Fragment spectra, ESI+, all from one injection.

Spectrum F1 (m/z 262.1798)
[262.180[100] = C16H24NO2+ (precursor)|196.092[6]|189.092[10] = C12H13O2+ loss of C4H11N|161.095[5]|58.066[12] = C3H8N+]
Annotation: Composition C16H24NO2+; not identified further. Observed at 5.6 min.
Chance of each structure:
Axomadol, COc1cccc(C2(O)CC(O)CCC2CN(C)C)c1 as [M+H-H2O]+ 0.30
CN(C)CCC1(c2ccc(O)cc2)CCC(=O)CC1 as [M+H]+ 0.07
not listed 0.63

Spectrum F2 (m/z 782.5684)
[723.495[1]|637.408[1]|599.498[5]|577.518[2]|185.077[2]|184.074[100]|146.982[20] = C2H5NaO4P+|125.000[4]|86.097[24] = C5H12N+|60.081[2]]
Annotation: Composition C42H82NNaO8P+; not identified further. Observed at 5.6 min.

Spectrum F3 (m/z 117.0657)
[117.066[67] = C4H9N2O2+ (precursor)|98.097[19]|98.072[11]|85.040[91] = C3H5N2O+ loss of CH4O|76.039[36] = C2H6NO2+ loss of C2H3N|72.081[37]|72.056[5]|70.065[48]|60.045[19] = C2H6NO+ loss of C2H3NO|56.050[100] = C3H6N+ loss of CH3NO2]
Annotation: Composition C4H9N2O2+; not identified further. Observed at 5.7 min.

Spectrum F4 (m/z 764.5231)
[623.505[100] = C41H67O4+ loss of C2H8NO4P|184.073[63] = C5H15NO4P+|131.086[31] = C10H11+|95.085[53] = C7H11+|93.070[34] = C7H9+|91.054[41] = C7H7+|81.070[45] = C6H9+|71.086[36] = C5H11+|67.055[38] = C5H7+|57.070[51] = C4H9+]
Annotation: Composition C43H75NO8P+; not identified further. Observed at 6.0 min.
